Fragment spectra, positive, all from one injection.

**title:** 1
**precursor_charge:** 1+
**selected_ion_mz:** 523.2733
136.081 / 9%
182.080 / 18% <C9H12NO3+>
185.164 / 53% <C10H21N2O+>
203.105 / 12%
213.160 / 47% <C11H21N2O2+>
215.136 / 8%
243.131 / 16% <C6H19N4O6+>
247.110 / 16% <C18H15O+>
277.118 / 8% <C14H17N2O4+>
279.132 / 10% <C14H19N2O4+>
293.113 / 100% <C14H17N2O5+>
294.117 / 10%
311.122 / 22% <C14H19N2O6+>
312.126 / 8%
342.202 / 22% <C16H28N3O5+>
351.168 / 12% <C18H25NO6+•>
505.261 / 8% <C25H37N4O7+ (loss of H2O)>
523.280 / 17% <C25H39N4O8+ (precursor)>
$$$$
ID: Ion C25H39N4O8+, likely [M+H]+ of C25H38N4O8; structure open. Likely class: Polypeptides. Estimated probability 0.91. Retention time: 3.2 min.

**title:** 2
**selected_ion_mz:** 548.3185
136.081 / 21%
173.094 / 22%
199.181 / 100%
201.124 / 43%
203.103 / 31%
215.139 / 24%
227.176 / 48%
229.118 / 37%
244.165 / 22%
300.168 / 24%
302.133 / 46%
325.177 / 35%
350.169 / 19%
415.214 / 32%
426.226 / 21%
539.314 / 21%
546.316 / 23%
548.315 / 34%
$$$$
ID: No confident match or formula. Retention time: 3.2 min.

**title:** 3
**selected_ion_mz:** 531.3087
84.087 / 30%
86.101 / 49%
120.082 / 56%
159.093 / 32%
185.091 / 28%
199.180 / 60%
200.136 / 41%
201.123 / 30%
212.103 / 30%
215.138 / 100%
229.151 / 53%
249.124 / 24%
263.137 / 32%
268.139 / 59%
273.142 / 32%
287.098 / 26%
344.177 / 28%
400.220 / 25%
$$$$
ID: Unassigned. Retention time: 3.3 min.

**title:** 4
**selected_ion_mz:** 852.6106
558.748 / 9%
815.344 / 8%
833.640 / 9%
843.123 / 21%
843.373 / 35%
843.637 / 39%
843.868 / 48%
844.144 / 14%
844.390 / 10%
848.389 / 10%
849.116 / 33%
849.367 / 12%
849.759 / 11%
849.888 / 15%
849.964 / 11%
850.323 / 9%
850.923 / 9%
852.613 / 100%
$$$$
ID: No confident match or formula. Retention time: 3.9 min.

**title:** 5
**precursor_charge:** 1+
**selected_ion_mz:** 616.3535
86.103 / 13%
183.147 / 19%
197.127 / 19% <C10H17N2O2+>
199.180 / 7% <C11H23N2O+>
212.105 / 7%
215.139 / 100% <C10H19N2O3+>
216.139 / 14% <C14H18NO+>
225.123 / 14% <C11H17N2O3+>
229.154 / 7% <C11H21N2O3+>
243.132 / 98%
244.138 / 10%
251.103 / 10% <C12H15N2O4+>
260.199 / 9% <C17H26NO+>
261.144 / 9% <C11H21N2O5+>
279.097 / 8% <C13H15N2O5+>
327.159 / 7%
356.215 / 12%
399.258 / 10%
$$$$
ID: Ion C28H50N5O10+, likely [M+H]+ of C28H49N5O10; structure open. Estimated probability 0.92. Retention time: 4.0 min.

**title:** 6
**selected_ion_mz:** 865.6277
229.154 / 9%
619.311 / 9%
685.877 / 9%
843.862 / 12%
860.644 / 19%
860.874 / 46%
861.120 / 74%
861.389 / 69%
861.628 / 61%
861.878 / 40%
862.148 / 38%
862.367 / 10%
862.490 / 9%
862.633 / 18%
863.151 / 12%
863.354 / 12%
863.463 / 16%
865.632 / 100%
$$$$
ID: Unassigned. Retention time: 4.0 min.

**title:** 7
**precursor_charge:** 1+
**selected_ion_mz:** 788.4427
173.091 / 21% <C7H13N2O3+>
215.141 / 15%
243.136 / 21%
302.133 / 98%
303.137 / 19%
314.172 / 10%
356.217 / 13%
387.223 / 23%
415.218 / 100%
416.222 / 15%
485.267 / 11% <C20H41N2O11+>
500.305 / 20%
510.294 / 16%
528.300 / 52%
529.309 / 18%
639.333 / 9%
657.347 / 40%
788.432 / 32% <C35H62N7O13+ (precursor)>
$$$$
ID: Ion C35H62N7O13+, likely [M+H]+ of C35H61N7O13; structure open. Estimated probability 0.92. Retention time: 4.0 min.

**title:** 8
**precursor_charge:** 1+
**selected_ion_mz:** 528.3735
84.085 / 4%
86.098 / 5%
129.102 / 8% <C6H13N2O+>
157.135 / 61%
158.137 / 9%
185.129 / 100% <C9H17N2O2+>
185.167 / 35%
186.129 / 9%
187.140 / 6%
197.130 / 4%
209.091 / 4% <C10H13N2O3+>
213.158 / 13% <C11H21N2O2+>
239.173 / 13% <C11H21N5O+•>
245.185 / 21% <C12H25N2O3+>
284.197 / 53% <C14H26N3O3+>
285.193 / 5%
397.280 / 4%
446.956 / 4%
$$$$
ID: Ion C26H50N5O6+, likely [M+H]+ of C26H49N5O6; structure open. Estimated probability 0.96. Retention time: 4.2 min.

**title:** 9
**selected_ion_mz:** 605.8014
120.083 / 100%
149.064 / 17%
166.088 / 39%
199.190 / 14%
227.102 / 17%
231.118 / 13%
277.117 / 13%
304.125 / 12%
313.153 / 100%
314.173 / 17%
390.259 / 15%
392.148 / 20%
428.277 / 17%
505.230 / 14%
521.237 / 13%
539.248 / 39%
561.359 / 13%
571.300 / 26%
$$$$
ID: Not annotated. Retention time: 4.2 min.

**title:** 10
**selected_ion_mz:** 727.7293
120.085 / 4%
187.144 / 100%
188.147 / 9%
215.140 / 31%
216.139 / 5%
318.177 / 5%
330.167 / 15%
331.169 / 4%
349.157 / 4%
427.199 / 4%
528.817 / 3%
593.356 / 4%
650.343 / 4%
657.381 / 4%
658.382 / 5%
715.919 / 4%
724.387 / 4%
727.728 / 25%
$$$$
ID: Unassigned. Retention time: 4.2 min.

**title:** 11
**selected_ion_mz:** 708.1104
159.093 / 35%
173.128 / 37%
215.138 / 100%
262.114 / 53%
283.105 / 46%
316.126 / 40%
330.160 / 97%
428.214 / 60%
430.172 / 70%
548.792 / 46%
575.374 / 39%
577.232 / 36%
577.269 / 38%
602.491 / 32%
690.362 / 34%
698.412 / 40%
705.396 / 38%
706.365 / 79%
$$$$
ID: No confident match or formula. Retention time: 4.3 min.

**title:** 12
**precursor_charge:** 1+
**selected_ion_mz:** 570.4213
86.102 / 7%
131.122 / 4%
137.058 / 5%
185.166 / 26%
199.181 / 82% <C11H23N2O+>
213.158 / 20%
214.171 / 8%
221.058 / 4% <C15H9O2+>
227.174 / 100% <C12H23N2O2+>
228.175 / 8%
231.175 / 21% <C16H23O+>
246.150 / 5%
326.248 / 6%
340.257 / 34% <C18H34N3O3+>
341.261 / 17%
439.327 / 5% <C23H43N4O4+>
449.227 / 5%
449.779 / 5%
$$$$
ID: Ion C29H56N5O6+, likely [M+H]+ of C29H55N5O6; structure open. Estimated probability 0.93. Retention time: 4.5 min.

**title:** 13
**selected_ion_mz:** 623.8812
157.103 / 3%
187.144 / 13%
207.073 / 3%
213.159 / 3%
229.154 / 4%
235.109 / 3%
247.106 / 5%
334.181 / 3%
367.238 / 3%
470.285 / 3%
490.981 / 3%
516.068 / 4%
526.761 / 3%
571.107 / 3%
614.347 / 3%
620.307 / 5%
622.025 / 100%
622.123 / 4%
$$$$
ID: Not annotated. Retention time: 4.6 min.

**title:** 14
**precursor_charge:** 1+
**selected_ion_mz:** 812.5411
125.006 / 16%
155.116 / 7%
156.189 / 6%
184.074 / 100%
185.070 / 9%
207.999 / 29% <C5H7NO6P+>
208.155 / 6% <C9H22NO4+>
341.305 / 8% <C21H41O3+>
382.109 / 7%
547.694 / 7%
594.529 / 8%
605.550 / 18% <C39H73O4+>
627.522 / 21%
629.573 / 9%
631.555 / 14%
631.665 / 7%
800.081 / 7%
812.537 / 12% <C44H79NO10P+ (precursor)>
$$$$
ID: Composition C44H79NO10P+; not identified further. Likely class: Glycerophospholipids. Estimated probability 0.93. Retention time: 5.9 min.

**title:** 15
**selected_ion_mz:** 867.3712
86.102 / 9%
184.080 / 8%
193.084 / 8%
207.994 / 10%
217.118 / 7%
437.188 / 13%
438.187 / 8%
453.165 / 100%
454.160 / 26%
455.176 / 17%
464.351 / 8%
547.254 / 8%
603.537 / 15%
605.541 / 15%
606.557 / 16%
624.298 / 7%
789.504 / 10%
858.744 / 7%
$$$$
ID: Unknown. Retention time: 6.0 min.

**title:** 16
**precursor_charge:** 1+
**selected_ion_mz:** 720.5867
86.103 / 8%
179.067 / 8%
184.073 / 100%
193.088 / 8%
200.143 / 12% <C14H18N+>
203.094 / 9%
274.120 / 11%
283.139 / 8%
313.219 / 11%
322.737 / 10%
345.218 / 8%
361.271 / 20% <C23H37O3+>
385.219 / 9%
437.189 / 57%
438.194 / 18%
519.272 / 9%
560.223 / 8%
644.267 / 7%
$$$$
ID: Level 3: PC O-32:0 | C40H82NO7P | [M+H]+. Retention time: 6.0 min.

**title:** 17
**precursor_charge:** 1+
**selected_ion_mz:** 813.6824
104.110 / 4%
126.058 / 3%
163.067 / 3%
168.066 / 4% <C8H10NO3+>
180.046 / 2%
184.073 / 100%
184.112 / 4%
207.998 / 13%
274.084 / 5%
316.078 / 2%
394.032 / 2%
494.315 / 4%
516.319 / 3%
605.547 / 3%
627.541 / 4%
628.529 / 7%
629.549 / 12%
631.566 / 5%
$$$$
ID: [M+H]+ of SM 42:2;O2, C47H93N2O6P (rule-based lipid annotation). Retention time: 6.3 min.

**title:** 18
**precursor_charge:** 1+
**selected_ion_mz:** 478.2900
79.059 / 17%
81.073 / 15%
93.072 / 10%
95.088 / 11%
97.065 / 7% <C6H9O+>
107.088 / 12%
135.121 / 8%
142.029 / 9%
150.132 / 7%
164.922 / 9%
193.156 / 7%
263.239 / 9%
306.282 / 15%
308.292 / 8% <C20H38NO+>
337.272 / 100% <C21H37O3+>
338.280 / 19% <C17H41NO3P+>
339.289 / 57% <C21H39O3+>
356.677 / 7%
$$$$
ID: LPE 18:2, C23H44NO7P, [M+H]+; lysophosphatidylethanolamine by its class-specific fragments. Double-bond position and branching are not determined. Retention time: 6.3 min.

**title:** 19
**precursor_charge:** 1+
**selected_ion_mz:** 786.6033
86.102 / 3%
184.072 / 100%
227.172 / 5%
265.257 / 5%
308.288 / 3%
335.139 / 4%
337.108 / 8%
339.289 / 7% <C21H39O3+>
352.274 / 5%
463.763 / 4%
473.176 / 3%
474.250 / 4%
490.313 / 3%
603.534 / 23% <C39H71O4+>
604.532 / 15% <C38H70NO4+>
604.577 / 3%
605.548 / 90% <C39H73O4+>
606.556 / 6%
$$$$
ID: Composition C44H85NO8P+; not identified further. Estimated probability 0.98. Retention time: 6.3 min.

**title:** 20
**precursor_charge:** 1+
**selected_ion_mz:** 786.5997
102.059 / 4%
107.085 / 4%
109.107 / 4%
125.136 / 5%
184.072 / 100%
185.077 / 16%
199.185 / 4%
265.257 / 4%
267.263 / 4%
341.310 / 5%
350.274 / 4%
520.334 / 5%
603.534 / 35% <C39H71O4+>
604.532 / 13% <C38H70NO4+>
605.553 / 89%
606.551 / 5%
768.564 / 4%
786.609 / 7%
$$$$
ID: Fragments are those of a phosphatidylcholine. Mass fits PC 36:2, C44H84NO8P, as [M+H]+. Retention time: 6.5 min.

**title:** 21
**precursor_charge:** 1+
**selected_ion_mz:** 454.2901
95.090 / 6%
109.100 / 6% <C8H13+>
123.119 / 6%
169.106 / 4%
174.132 / 4%
190.963 / 5%
239.240 / 9%
257.246 / 15% <C16H33O2+>
280.304 / 4%
282.288 / 7%
283.280 / 5%
301.129 / 4%
312.257 / 6%
313.270 / 100% <C19H37O3+>
314.275 / 31%
315.279 / 6%
367.114 / 4%
437.183 / 4%
$$$$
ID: Level 3: LPE 16:0 | C21H44NO7P | [M+H]+. Retention time: 6.5 min.

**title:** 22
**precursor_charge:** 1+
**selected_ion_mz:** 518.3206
104.112 / 5%
109.102 / 5%
123.120 / 9%
146.983 / 60% <C4H4O4P+>
176.993 / 5%
184.073 / 95%
185.080 / 6% <C9H13O4+>
245.147 / 5%
313.273 / 100% <C19H37O3+>
314.278 / 26%
315.278 / 6%
322.960 / 6%
337.271 / 5%
359.178 / 5%
459.247 / 69% <C21H41NaO7P+ (loss of C3H9N)>
460.260 / 10%
499.218 / 5%
518.318 / 7% <C24H50NNaO7P+ (precursor)>
$$$$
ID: Composition C24H50NNaO7P+; not identified further. Likely class: Glycerophospholipids. Estimated probability 1.00. Retention time: 6.6 min.

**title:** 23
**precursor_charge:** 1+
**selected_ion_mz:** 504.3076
104.111 / 31%
105.094 / 7%
107.105 / 6%
117.069 / 5% <C9H9+>
125.012 / 6%
131.087 / 6%
151.151 / 7%
184.073 / 68%
195.002 / 9%
313.272 / 12% <C19H37O3+>
314.275 / 8%
331.039 / 5%
332.292 / 20%
340.289 / 6%
363.286 / 100% <C23H39O3+>
364.285 / 23% <C22H38NO3+>
367.443 / 5%
499.304 / 6%
$$$$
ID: Composition C25H47NO7P+; not identified further. Estimated probability 0.91. Retention time: 6.6 min.

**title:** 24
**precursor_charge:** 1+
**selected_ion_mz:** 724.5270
79.061 / 9%
83.083 / 7%
109.107 / 8%
162.137 / 9%
184.074 / 100%
185.074 / 8%
203.182 / 33%
266.287 / 13%
269.221 / 14%
279.266 / 15% <C19H35O+>
282.272 / 11%
337.272 / 27% <C21H37O3+>
361.276 / 86%
362.276 / 27%
363.287 / 9% <C23H39O3+>
364.258 / 31% <C18H39NO4P+>
583.514 / 7%
584.499 / 10%
$$$$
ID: Composition C41H75NO7P+; not identified further. Likely class: Glycerophospholipids. Estimated probability 0.98. Retention time: 6.6 min.

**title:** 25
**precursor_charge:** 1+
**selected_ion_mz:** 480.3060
82.080 / 5%
95.086 / 5% <C7H11+>
102.934 / 7%
107.087 / 5%
110.094 / 6%
111.080 / 4% <C7H11O+>
121.101 / 5% <C9H13+>
153.129 / 5%
184.074 / 4%
265.257 / 10%
282.284 / 5%
293.178 / 4%
308.296 / 9% <C20H38NO+>
310.315 / 5%
314.282 / 7% <C22H36N+>
339.288 / 100% <C21H39O3+>
340.295 / 25%
434.240 / 5%
$$$$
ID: Fragments are those of a lysophosphatidylethanolamine. Mass fits LPE 18:1, C23H46NO7P, as [M+H]+. Retention time: 6.7 min.

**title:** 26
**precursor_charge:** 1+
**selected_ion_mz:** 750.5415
86.100 / 9%
107.090 / 8%
180.038 / 8%
184.074 / 100%
185.081 / 11% <C9H13O4+>
282.277 / 8% <C18H36NO+>
305.281 / 9%
313.270 / 16%
322.277 / 8%
361.271 / 34% <C23H37O3+>
362.279 / 15% <C19H41NO3P+>
363.287 / 11% <C23H39O3+>
382.265 / 9%
454.296 / 9%
518.317 / 9%
605.550 / 15% <C39H73O4+>
606.545 / 9% <C38H72NO4+>
609.516 / 12%
$$$$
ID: Best ion formula, uncertain: C43H77NO7P+. Likely class: Glycerophospholipids. Estimated probability 0.75. Retention time: 6.7 min.

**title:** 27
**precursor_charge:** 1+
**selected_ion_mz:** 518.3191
86.101 / 4%
104.109 / 29%
125.002 / 3%
146.983 / 16% <C4H4O4P+>
164.992 / 3%
184.073 / 22%
216.980 / 4%
240.095 / 2%
313.271 / 18% <C19H37O3+>
314.276 / 2%
415.220 / 7% <C19H37NaO6P+>
459.244 / 100% <C21H41NaO7P+ (loss of C3H9N)>
460.251 / 20%
461.292 / 2%
478.325 / 3%
494.237 / 2%
515.813 / 2%
518.315 / 8% <C24H50NNaO7P+ (precursor)>
$$$$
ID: Composition C24H50NNaO7P+; not identified further. Likely class: Glycerophospholipids. Estimated probability 1.00. Retention time: 6.7 min.

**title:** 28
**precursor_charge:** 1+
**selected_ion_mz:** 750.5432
105.074 / 6%
111.122 / 7%
117.079 / 5%
157.100 / 5% <C12H13+>
184.074 / 100%
203.179 / 6% <C15H23+>
339.294 / 6%
361.273 / 40% <C23H37O3+>
362.271 / 13%
363.283 / 17%
387.288 / 22% <C25H39O3+>
390.280 / 14% <C27H36NO+>
392.292 / 8%
407.175 / 7%
577.509 / 5%
605.546 / 10% <C39H73O4+>
606.556 / 19%
609.517 / 5%
$$$$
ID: Composition C43H77NO7P+; not identified further. Likely class: Glycerophospholipids. Estimated probability 0.96. Retention time: 6.8 min.

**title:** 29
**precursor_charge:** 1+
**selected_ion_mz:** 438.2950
97.105 / 1%
98.988 / 3%
142.029 / 1%
155.009 / 4% <C3H8O5P+>
266.282 / 100% <C18H36N+>
267.286 / 15%
268.289 / 1%
284.293 / 21% <C18H38NO+>
285.297 / 4%
364.259 / 5% <C18H39NO4P+ (loss of C3H6O2)>
365.268 / 1%
420.282 / 2%
438.297 / 3% <C21H45NO6P+ (precursor)>
$$$$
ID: C21H44NO6P, seen as [M+H]+: LPE O-16:1. Retention time: 6.8 min.

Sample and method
Species: Homo sapiens
Acquired on: maXis
Preparation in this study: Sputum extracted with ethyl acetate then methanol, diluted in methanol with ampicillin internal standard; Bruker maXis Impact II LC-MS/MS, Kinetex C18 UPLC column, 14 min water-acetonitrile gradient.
Sample metadata: material: sputum; extract: ethyl acetate and methanol; clinical group: cystic fibrosis; method: Bruker maXis Impact II, C18 reversed-phase LC-MS/MS
Study: Longitudinal CF Sputum Samples
Keywords: Cystic Fibrosis
